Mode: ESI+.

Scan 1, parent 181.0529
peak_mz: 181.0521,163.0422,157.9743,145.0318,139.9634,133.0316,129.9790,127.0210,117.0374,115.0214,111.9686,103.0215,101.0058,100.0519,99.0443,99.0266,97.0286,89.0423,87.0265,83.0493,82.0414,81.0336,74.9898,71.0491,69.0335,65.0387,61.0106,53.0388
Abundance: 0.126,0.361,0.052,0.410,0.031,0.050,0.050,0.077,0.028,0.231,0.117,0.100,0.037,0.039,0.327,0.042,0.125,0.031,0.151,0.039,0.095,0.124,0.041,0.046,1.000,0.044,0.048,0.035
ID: C6H13O4S+; most likely C6H12O4S as [M+H]+. No structure assigned. Confidence 0.71. Elutes at 1.1 min.
Peak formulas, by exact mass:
- 181.0521 C6H13O4S+ (precursor)
- 163.0422 C6H11O3S+ (loss of H2O)
- 145.0318 C6H9O2S+ (loss of 2 H2O)
- 133.0316 C5H9O2S+ (loss of CH4O2)
- 127.0210 C6H7OS+ (loss of 3 H2O)
- 115.0214 C5H7OS+ (loss of CH6O3)
- 103.0215 C4H7OS+ (loss of C2H6O3)
- 99.0443 C5H7O2+ (loss of CH6O2S)
- 99.0266 C5H7S+ (loss of CH6O4)
- 97.0286 C5H5O2+ (loss of CH8O2S)
- 87.0265 C4H7S+ (loss of C2H6O4)
- 81.0336 C5H5O+
- 74.9898 C2H3OS+
- 71.0491 C4H7O+
- 69.0335 C4H5O+
- 65.0387 C5H5+
- 61.0106 C2H5S+

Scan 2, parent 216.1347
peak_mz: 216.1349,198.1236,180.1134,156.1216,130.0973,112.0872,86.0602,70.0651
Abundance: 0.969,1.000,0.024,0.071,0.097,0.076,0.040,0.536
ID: The ion is C9H18N3O3+. Confidence 0.97. Elutes at 1.1 min.
Peak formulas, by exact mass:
- 216.1349 C9H18N3O3+ (precursor)
- 198.1236 C9H16N3O2+ (loss of H2O)
- 130.0973 C5H12N3O+ (loss of C4H6O2)
- 112.0872 C5H10N3+
- 86.0602 C4H8NO+
- 70.0651 C4H8N+

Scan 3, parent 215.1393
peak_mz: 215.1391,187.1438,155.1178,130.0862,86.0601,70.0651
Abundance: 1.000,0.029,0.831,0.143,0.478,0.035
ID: C10H19N2O3+; most likely C10H18N2O3 as [M+H]+. No structure assigned. Confidence 0.87. Elutes at 1.1 min.
Chance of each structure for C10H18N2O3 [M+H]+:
- H-Pro-Val-OH, CC(C)C(NC(=O)C1CCCN1)C(=O)O (12%)
- not listed (88%)
Peak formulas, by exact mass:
- 215.1391 C10H19N2O3+ (precursor)
- 155.1178 C8H15N2O+ (loss of C2H4O2)
- 130.0862 C6H12NO2+ (loss of C4H7NO)
- 86.0601 C4H8NO+
- 70.0651 C4H8N+

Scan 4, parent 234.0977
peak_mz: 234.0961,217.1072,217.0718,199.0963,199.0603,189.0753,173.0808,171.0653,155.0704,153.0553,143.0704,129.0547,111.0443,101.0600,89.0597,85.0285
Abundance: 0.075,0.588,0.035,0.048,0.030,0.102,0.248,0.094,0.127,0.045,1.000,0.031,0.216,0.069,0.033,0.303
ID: The ion is C9H16NO6+. Confidence 0.98. Elutes at 1.8 min.
Peak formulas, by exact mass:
- 234.0961 C9H16NO6+ (precursor)
- 189.0753 C8H13O5+ (loss of CH3NO)
- 173.0808 C8H13O4+ (loss of CH3NO2)
- 171.0653 C8H11O4+ (loss of CH5NO2)
- 155.0704 C8H11O3+ (loss of CH5NO3)
- 153.0553 C8H9O3+ (loss of CH7NO3)
- 143.0704 C7H11O3+ (loss of C2H5NO3)
- 111.0443 C6H7O2+
- 101.0600 C5H9O2+
- 85.0285 C4H5O2+

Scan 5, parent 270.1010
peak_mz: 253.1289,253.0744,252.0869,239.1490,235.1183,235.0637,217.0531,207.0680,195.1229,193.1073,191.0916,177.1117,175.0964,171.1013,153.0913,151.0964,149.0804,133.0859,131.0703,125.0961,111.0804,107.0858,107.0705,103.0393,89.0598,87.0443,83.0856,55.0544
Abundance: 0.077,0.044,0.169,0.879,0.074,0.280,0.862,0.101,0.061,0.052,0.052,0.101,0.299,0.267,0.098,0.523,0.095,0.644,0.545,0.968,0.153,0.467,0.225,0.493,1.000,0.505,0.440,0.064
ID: C9H20NO6S+; most likely C9H16O6S as [M+NH4]+. No structure assigned. Confidence 0.98. Elutes at 2.6 min.
Peak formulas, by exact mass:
- 253.0744 C9H17O6S+ (loss of NH3)
- 235.0637 C9H15O5S+ (loss of H2O + NH3)
- 217.0531 C9H13O4S+ (loss of 2 H2O + NH3)
- 207.0680 C8H15O4S+ (loss of CH5NO2)
- 195.1229 C8H19O5+ (loss of CHNOS)
- 193.1073 C8H17O5+ (loss of CH3NOS)
- 191.0916 C8H15O5+ (loss of CH5NOS)
- 177.1117 C8H17O4+ (loss of CH3NO2S)
- 175.0964 C8H15O4+ (loss of CH5NO2S)
- 171.1013 C9H15O3+ (loss of H5NO3S)
- 151.0964 C6H15O4+
- 149.0804 C6H13O4+
- 133.0859 C6H13O3+
- 131.0703 C6H11O3+
- 125.0961 C8H13O+
- 111.0804 C7H11O+
- 107.0858 C8H11+
- 107.0705 C4H11O3+
- 103.0393 C4H7O3+
- 89.0598 C4H9O2+
- 87.0443 C4H7O2+
- 83.0856 C6H11+
- 55.0544 C4H7+

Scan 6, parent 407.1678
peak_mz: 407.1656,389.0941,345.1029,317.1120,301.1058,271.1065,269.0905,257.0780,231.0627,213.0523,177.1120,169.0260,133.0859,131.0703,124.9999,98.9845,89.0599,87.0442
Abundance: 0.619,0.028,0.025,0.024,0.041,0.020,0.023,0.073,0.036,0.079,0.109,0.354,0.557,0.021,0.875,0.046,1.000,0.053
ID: C14H32O11P+; most likely C14H31O11P as [M+H]+. No structure assigned. Class: Organic phosphoric acids and derivatives. Confidence 0.99. Elutes at 2.6 min.
Chance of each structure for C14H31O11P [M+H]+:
- O=P(O)(O)OCCOCCOCCOCCOCCOCCOCCO (in silico) (20%)
- not listed (80%)
Peak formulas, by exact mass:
- 407.1656 C14H32O11P+ (precursor)
- 301.1058 C10H22O8P+
- 257.0780 C8H18O7P+
- 213.0523 C6H14O6P+
- 177.1120 C8H17O4+
- 169.0260 C4H10O5P+
- 133.0859 C6H13O3+
- 124.9999 C2H6O4P+
- 98.9845 H4O4P+
- 89.0599 C4H9O2+
- 87.0442 C4H7O2+

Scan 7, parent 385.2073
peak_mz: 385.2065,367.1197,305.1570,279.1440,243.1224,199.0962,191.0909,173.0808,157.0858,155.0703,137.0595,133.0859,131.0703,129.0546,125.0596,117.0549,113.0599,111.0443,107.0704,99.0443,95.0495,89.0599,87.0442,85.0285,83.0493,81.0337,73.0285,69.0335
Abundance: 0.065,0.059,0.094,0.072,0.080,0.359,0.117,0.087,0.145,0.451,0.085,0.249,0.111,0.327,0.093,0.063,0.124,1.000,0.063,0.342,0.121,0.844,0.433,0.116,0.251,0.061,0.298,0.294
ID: C16H33O10+; most likely C16H32O10 as [M+H]+. No structure assigned. Confidence 0.92. Elutes at 2.7 min.
Peak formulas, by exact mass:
- 385.2065 C16H33O10+ (precursor)
- 279.1440 C12H23O7+
- 199.0962 C10H15O4+
- 191.0909 C8H15O5+
- 173.0808 C8H13O4+
- 157.0858 C8H13O3+
- 155.0703 C8H11O3+
- 137.0595 C8H9O2+
- 133.0859 C6H13O3+
- 131.0703 C6H11O3+
- 129.0546 C6H9O3+
- 125.0596 C7H9O2+
- 117.0549 C5H9O3+
- 113.0599 C6H9O2+
- 111.0443 C6H7O2+
- 107.0704 C4H11O3+
- 99.0443 C5H7O2+
- 95.0495 C6H7O+
- 89.0599 C4H9O2+
- 87.0442 C4H7O2+
- 85.0285 C4H5O2+
- 83.0493 C5H7O+
- 81.0337 C5H5O+
- 73.0285 C3H5O2+
- 69.0335 C4H5O+

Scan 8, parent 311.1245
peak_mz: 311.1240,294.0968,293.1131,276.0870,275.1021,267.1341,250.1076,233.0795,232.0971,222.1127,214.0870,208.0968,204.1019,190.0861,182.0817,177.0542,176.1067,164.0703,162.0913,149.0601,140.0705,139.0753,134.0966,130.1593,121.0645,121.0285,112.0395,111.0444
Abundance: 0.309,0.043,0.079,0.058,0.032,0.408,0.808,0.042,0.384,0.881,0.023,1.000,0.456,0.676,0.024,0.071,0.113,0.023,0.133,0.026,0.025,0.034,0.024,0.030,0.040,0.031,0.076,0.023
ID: The ion is C14H19N2O6+. Confidence 0.98. Elutes at 2.8 min.
Peak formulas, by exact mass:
- 311.1240 C14H19N2O6+ (precursor)
- 294.0968 C14H16NO6+ (loss of NH3)
- 293.1131 C14H17N2O5+ (loss of H2O)
- 276.0870 C14H14NO5+ (loss of H2O + NH3)
- 267.1341 C13H19N2O4+ (loss of CO2)
- 250.1076 C13H16NO4+ (loss of CH3NO2)
- 232.0971 C13H14NO3+ (loss of CH5NO3)
- 222.1127 C12H16NO3+ (loss of C2H3NO3)
- 208.0968 C11H14NO3+
- 204.1019 C12H14NO2+
- 190.0861 C11H12NO2+
- 177.0542 C10H9O3+
- 176.1067 C11H14NO+
- 162.0913 C10H12NO+
- 112.0395 C5H6NO2+

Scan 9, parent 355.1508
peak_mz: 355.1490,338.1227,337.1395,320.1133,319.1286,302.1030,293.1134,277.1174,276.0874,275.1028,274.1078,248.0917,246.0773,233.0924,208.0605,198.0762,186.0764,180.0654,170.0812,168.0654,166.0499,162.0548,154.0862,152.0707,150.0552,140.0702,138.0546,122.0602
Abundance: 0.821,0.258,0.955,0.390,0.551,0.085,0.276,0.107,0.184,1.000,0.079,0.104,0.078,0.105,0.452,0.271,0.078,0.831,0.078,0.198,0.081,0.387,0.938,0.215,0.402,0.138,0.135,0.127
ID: C16H23N2O7+; most likely C16H22N2O7 as [M+H]+. No structure assigned. Confidence 0.84. Elutes at 2.8 min.
Peak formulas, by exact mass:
- 355.1490 C16H23N2O7+ (precursor)
- 338.1227 C16H20NO7+ (loss of NH3)
- 337.1395 C16H21N2O6+ (loss of H2O)
- 320.1133 C16H18NO6+ (loss of H2O + NH3)
- 319.1286 C16H19N2O5+ (loss of 2 H2O)
- 302.1030 C16H16NO5+ (loss of 2 H2O + NH3)
- 293.1134 C14H17N2O5+ (loss of C2H6O2)
- 276.0874 C14H14NO5+ (loss of C2H9NO2)
- 275.1028 C14H15N2O4+ (loss of C2H8O3)
- 274.1078 C15H16NO4+ (loss of CH7NO3)
- 248.0917 C13H14NO4+
- 233.0924 C12H13N2O3+
- 208.0605 C10H10NO4+
- 198.0762 C9H12NO4+
- 186.0764 C8H12NO4+
- 180.0654 C9H10NO3+
- 170.0812 C8H12NO3+
- 168.0654 C8H10NO3+
- 166.0499 C8H8NO3+
- 162.0548 C9H8NO2+
- 154.0862 C8H12NO2+
- 152.0707 C8H10NO2+
- 150.0552 C8H8NO2+
- 140.0702 C7H10NO2+
- 138.0546 C7H8NO2+
- 122.0602 C7H8NO+

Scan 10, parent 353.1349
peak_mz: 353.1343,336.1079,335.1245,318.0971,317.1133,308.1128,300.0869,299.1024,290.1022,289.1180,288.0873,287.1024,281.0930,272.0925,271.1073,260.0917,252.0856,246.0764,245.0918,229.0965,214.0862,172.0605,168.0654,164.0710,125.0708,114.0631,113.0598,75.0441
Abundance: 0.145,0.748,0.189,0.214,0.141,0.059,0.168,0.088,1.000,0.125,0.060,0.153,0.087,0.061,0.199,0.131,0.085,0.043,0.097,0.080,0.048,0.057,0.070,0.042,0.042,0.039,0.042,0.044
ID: The ion is C16H21N2O7+. Confidence 0.99. Elutes at 2.8 min.
Peak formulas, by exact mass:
- 353.1343 C16H21N2O7+ (precursor)
- 336.1079 C16H18NO7+ (loss of NH3)
- 335.1245 C16H19N2O6+ (loss of H2O)
- 318.0971 C16H16NO6+ (loss of H2O + NH3)
- 317.1133 C16H17N2O5+ (loss of 2 H2O)
- 308.1128 C15H18NO6+ (loss of CH3NO)
- 300.0869 C16H14NO5+ (loss of 2 H2O + NH3)
- 299.1024 C16H15N2O4+ (loss of 3 H2O)
- 290.1022 C15H16NO5+ (loss of CH5NO2)
- 289.1180 C15H17N2O4+ (loss of CH2O2 + H2O)
- 288.0873 C15H14NO5+ (loss of CH7NO2)
- 287.1024 C15H15N2O4+ (loss of CH6O3)
- 281.0930 C16H13N2O3+ (loss of H8O4)
- 272.0925 C15H14NO4+ (loss of CH7NO3)
- 271.1073 C15H15N2O3+ (loss of CH6O4)
- 260.0917 C14H14NO4+ (loss of C2H7NO3)
- 246.0764 C13H12NO4+
- 245.0918 C13H13N2O3+
- 229.0965 C13H13N2O2+
- 214.0862 C13H12NO2+
- 172.0605 C7H10NO4+
- 168.0654 C8H10NO3+
- 164.0710 C9H10NO2+
- 125.0708 C6H9N2O+
- 113.0598 C6H9O2+
- 75.0441 C3H7O2+

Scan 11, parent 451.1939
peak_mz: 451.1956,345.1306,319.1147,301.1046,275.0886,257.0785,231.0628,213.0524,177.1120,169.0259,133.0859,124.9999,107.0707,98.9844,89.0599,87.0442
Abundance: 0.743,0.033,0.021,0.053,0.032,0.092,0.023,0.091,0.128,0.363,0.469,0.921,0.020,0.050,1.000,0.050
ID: C16H36O12P+; most likely C16H35O12P as [M+H]+. No structure assigned. Class: Organic phosphoric acids and derivatives. Confidence 0.93. Elutes at 2.9 min.
Chance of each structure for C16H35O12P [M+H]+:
- O=P(O)(O)OCCOCCOCCOCCOCCOCCOCCOCCO (in silico) (10%)
- O=P(O)(OCCOCCOCCOCCO)OCCOCCOCCOCCO (in silico) (6%)
- not listed (84%)
Peak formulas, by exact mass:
- 451.1956 C16H36O12P+ (precursor)
- 301.1046 C10H22O8P+
- 257.0785 C8H18O7P+
- 213.0524 C6H14O6P+
- 177.1120 C8H17O4+
- 169.0259 C4H10O5P+
- 133.0859 C6H13O3+
- 124.9999 C2H6O4P+
- 98.9844 H4O4P+
- 89.0599 C4H9O2+
- 87.0442 C4H7O2+

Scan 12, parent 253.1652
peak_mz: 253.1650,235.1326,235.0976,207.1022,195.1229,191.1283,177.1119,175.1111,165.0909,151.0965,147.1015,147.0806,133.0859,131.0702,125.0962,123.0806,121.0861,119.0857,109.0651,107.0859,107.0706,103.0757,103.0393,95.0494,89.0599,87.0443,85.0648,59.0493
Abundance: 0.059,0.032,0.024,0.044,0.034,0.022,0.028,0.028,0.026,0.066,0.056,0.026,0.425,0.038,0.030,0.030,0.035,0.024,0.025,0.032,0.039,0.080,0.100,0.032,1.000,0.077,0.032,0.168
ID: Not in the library, but it fragments like Tetraethyleneglycol monobutyl ether (CCCCOCCOCCOCCOCCO) offset by +1.9793 = +O -CH2. Formula C11H24O6, [M+H]+. The formula is firmer than the structure. Elutes at 3.0 min.
Peak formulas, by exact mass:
- 253.1650 C11H25O6+ (precursor)
- 195.1229 C8H19O5+ (loss of C3H6O)
- 177.1119 C8H17O4+ (loss of C3H8O2)
- 151.0965 C6H15O4+
- 147.1015 C7H15O3+
- 133.0859 C6H13O3+
- 107.0706 C4H11O3+
- 103.0757 C5H11O2+
- 89.0599 C4H9O2+
- 87.0443 C4H7O2+
- 85.0648 C5H9O+
- 59.0493 C3H7O+

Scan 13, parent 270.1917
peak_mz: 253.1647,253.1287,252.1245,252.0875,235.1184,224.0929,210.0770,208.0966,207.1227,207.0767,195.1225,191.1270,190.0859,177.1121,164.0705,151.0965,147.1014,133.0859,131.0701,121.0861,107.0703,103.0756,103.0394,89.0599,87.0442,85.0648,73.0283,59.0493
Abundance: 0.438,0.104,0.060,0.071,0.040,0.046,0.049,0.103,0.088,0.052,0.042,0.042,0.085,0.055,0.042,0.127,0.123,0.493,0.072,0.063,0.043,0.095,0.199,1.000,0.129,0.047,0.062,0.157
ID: C11H28NO6+; most likely C11H24O6 as [M+NH4]+. No structure assigned. Class: Organooxygen compounds. Confidence 0.94. Elutes at 3.0 min.
Chance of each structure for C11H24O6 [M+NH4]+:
- CC(CO)OCCOCCOCCOCCO (in silico) (10%)
- CC(O)COCCOCCOCCOCCO (10%)
- 2,5,8,11,14-Pentaoxahexadecan-16-ol, COCCOCCOCCOCCOCCO (7%)
- not listed (73%)
Peak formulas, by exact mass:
- 253.1647 C11H25O6+ (loss of NH3)
- 207.1227 C9H19O5+ (loss of C2H9NO)
- 195.1225 C8H19O5+ (loss of C3H9NO)
- 191.1270 C9H19O4+ (loss of C2H9NO2)
- 177.1121 C8H17O4+ (loss of C3H11NO2)
- 151.0965 C6H15O4+
- 147.1014 C7H15O3+
- 133.0859 C6H13O3+
- 131.0701 C6H11O3+
- 121.0861 C5H13O3+
- 107.0703 C4H11O3+
- 103.0756 C5H11O2+
- 103.0394 C4H7O3+
- 89.0599 C4H9O2+
- 87.0442 C4H7O2+
- 85.0648 C5H9O+
- 73.0283 C3H5O2+
- 59.0493 C3H7O+

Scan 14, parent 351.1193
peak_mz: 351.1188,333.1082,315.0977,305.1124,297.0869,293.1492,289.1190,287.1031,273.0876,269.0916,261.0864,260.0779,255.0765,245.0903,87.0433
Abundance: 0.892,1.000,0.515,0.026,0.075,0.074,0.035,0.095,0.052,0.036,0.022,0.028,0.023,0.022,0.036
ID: C16H19N2O7+; most likely C16H18N2O7 as [M+H]+. No structure assigned. Confidence 0.89. Elutes at 3.0 min.
Peak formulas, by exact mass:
- 351.1188 C16H19N2O7+ (precursor)
- 333.1082 C16H17N2O6+ (loss of H2O)
- 315.0977 C16H15N2O5+ (loss of 2 H2O)
- 297.0869 C16H13N2O4+ (loss of 3 H2O)
- 287.1031 C15H15N2O4+ (loss of CH2O2 + H2O)
- 273.0876 C14H13N2O4+ (loss of C2H6O3)

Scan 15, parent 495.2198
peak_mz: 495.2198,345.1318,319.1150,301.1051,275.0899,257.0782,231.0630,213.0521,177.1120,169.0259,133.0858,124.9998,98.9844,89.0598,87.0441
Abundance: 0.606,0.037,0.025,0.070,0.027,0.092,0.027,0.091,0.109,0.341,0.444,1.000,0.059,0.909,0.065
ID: C18H40O13P+; most likely C18H39O13P as [M+H]+. No structure assigned. Class: Organic phosphoric acids and derivatives. Confidence 0.98. Elutes at 3.0 min.
Chance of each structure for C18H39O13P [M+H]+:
- O=P(O)(O)OCCOCCOCCOCCOCCOCCOCCOCCOCCO (in silico) (19%)
- tris[2-[2-(2-hydroxyethoxy)ethoxy]ethyl] phosphate, O=P(OCCOCCOCCO)(OCCOCCOCCO)OCCOCCOCCO (5%)
- not listed (76%)
Peak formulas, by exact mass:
- 495.2198 C18H40O13P+ (precursor)
- 301.1051 C10H22O8P+
- 257.0782 C8H18O7P+
- 213.0521 C6H14O6P+
- 177.1120 C8H17O4+
- 169.0259 C4H10O5P+
- 133.0858 C6H13O3+
- 124.9998 C2H6O4P+
- 98.9844 H4O4P+
- 89.0598 C4H9O2+
- 87.0441 C4H7O2+

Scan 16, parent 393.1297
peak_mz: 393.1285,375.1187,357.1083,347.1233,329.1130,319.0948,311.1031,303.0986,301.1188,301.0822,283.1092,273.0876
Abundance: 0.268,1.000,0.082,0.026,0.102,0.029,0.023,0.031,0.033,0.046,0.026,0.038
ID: C18H21N2O8+; most likely C18H20N2O8 as [M+H]+. No structure assigned. Confidence 0.94. Elutes at 3.1 min.
Chance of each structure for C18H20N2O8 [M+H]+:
- Cc1c(C(=O)O)[nH]c(-c2[nH]c(C(=O)O)c(C)c2CCC(=O)O)c1CCC(=O)O (9%)
- Cc1c(C(=O)O)[nH]c(CCc2[nH]c(C(=O)O)c(C)c2CC(=O)O)c1CC(=O)O (3%)
- not listed (88%)
Peak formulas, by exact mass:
- 393.1285 C18H21N2O8+ (precursor)
- 375.1187 C18H19N2O7+ (loss of H2O)
- 357.1083 C18H17N2O6+ (loss of 2 H2O)
- 329.1130 C17H17N2O5+ (loss of CH2O2 + H2O)
- 301.0822 C15H13N2O5+ (loss of C3H8O3)

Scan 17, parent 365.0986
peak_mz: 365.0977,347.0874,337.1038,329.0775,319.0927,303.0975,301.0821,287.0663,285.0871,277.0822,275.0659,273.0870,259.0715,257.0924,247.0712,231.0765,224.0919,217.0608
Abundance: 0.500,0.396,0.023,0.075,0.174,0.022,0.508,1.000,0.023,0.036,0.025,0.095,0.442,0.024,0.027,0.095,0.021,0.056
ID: C16H17N2O8+; most likely C16H16N2O8 as [M+H]+. No structure assigned. Confidence 0.81. Elutes at 3.1 min.
Peak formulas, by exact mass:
- 365.0977 C16H17N2O8+ (precursor)
- 347.0874 C16H15N2O7+ (loss of H2O)
- 329.0775 C16H13N2O6+ (loss of 2 H2O)
- 319.0927 C15H15N2O6+ (loss of CH2O2)
- 301.0821 C15H13N2O5+ (loss of CH2O2 + H2O)
- 287.0663 C14H11N2O5+ (loss of C2H6O3)
- 273.0870 C14H13N2O4+ (loss of C2H4O4)
- 259.0715 C13H11N2O4+
- 231.0765 C12H11N2O3+
- 217.0608 C11H9N2O3+

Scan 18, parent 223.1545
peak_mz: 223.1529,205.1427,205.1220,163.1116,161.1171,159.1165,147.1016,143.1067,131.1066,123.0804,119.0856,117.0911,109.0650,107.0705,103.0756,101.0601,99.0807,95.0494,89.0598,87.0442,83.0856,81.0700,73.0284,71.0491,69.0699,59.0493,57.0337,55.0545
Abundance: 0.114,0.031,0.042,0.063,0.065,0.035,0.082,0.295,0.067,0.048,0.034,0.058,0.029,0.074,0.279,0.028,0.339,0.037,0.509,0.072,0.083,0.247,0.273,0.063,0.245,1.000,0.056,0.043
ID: C10H23O5+; most likely C10H22O5 as [M+H]+. No structure assigned. Confidence 0.99. Elutes at 3.1 min.
Chance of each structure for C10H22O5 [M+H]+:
- CC(O)COC(C)COCCOCCO (in silico) (12%)
- CC(O)COCC(C)OCCOCCO (in silico) (5%)
- Tetraglyme, COCCOCCOCCOCCOC (4%)
- not listed (79%)
Peak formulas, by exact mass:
- 223.1529 C10H23O5+ (precursor)
- 161.1171 C8H17O3+ (loss of C2H6O2)
- 147.1016 C7H15O3+ (loss of C3H8O2)
- 143.1067 C8H15O2+ (loss of C2H8O3)
- 131.1066 C7H15O2+ (loss of C3H8O3)
- 123.0804 C8H11O+
- 117.0911 C6H13O2+
- 107.0705 C4H11O3+
- 103.0756 C5H11O2+
- 99.0807 C6H11O+
- 89.0598 C4H9O2+
- 87.0442 C4H7O2+
- 83.0856 C6H11+
- 81.0700 C6H9+
- 73.0284 C3H5O2+
- 71.0491 C4H7O+
- 69.0699 C5H9+
- 59.0493 C3H7O+
- 57.0337 C3H5O+
- 55.0545 C4H7+

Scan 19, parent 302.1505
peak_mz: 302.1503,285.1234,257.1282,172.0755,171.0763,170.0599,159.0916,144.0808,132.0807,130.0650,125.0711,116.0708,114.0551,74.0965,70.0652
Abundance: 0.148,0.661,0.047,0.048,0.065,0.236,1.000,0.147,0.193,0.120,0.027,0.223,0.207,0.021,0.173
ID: [M+H]+ of C16H19N3O3. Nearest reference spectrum trp-pro, C1CC(C(=O)O)N(C(=O)C(N)Cc2c[nH]c3ccccc23)C1; the fit is partial, so an isomer is as likely. Class: Organic acids and derivatives > Carboxylic acids and derivatives. Elutes at 3.2 min.
Peak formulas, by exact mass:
- 302.1503 C16H20N3O3+ (precursor)
- 285.1234 C16H17N2O3+ (loss of NH3)
- 257.1282 C15H17N2O2+ (loss of CH3NO)
- 170.0599 C11H8NO+
- 159.0916 C10H11N2+
- 144.0808 C10H10N+
- 132.0807 C9H10N+

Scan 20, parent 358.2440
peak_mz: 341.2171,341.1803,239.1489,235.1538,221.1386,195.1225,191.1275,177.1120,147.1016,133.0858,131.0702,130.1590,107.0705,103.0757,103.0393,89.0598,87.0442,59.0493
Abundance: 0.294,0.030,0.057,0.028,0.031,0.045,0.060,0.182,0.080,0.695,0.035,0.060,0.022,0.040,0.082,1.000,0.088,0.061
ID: C15H36NO8+; most likely C15H32O8 as [M+NH4]+. No structure assigned. Class: Organooxygen compounds. Confidence 0.99. Elutes at 3.3 min.
Chance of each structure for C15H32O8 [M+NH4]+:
- COCCOCCOCCOCCOCCOCCOCCO (30%)
- OCCCOCCOCCOCCOCCOCCOCCO (19%)
- CC(O)COCCOCCOCCOCCOCCOCCO (17%)
- CC(CO)OCCOCCOCCOCCOCCOCCO (in silico) (3%)
- not listed (31%)
Peak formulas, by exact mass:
- 341.2171 C15H33O8+ (loss of NH3)
- 239.1489 C10H23O6+
- 195.1225 C8H19O5+
- 191.1275 C9H19O4+
- 177.1120 C8H17O4+
- 147.1016 C7H15O3+
- 133.0858 C6H13O3+
- 103.0393 C4H7O3+
- 89.0598 C4H9O2+
- 87.0442 C4H7O2+
- 59.0493 C3H7O+

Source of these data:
Species named by the depositors: Cyanobacteria
Acquired on: Q Exactive
Preparation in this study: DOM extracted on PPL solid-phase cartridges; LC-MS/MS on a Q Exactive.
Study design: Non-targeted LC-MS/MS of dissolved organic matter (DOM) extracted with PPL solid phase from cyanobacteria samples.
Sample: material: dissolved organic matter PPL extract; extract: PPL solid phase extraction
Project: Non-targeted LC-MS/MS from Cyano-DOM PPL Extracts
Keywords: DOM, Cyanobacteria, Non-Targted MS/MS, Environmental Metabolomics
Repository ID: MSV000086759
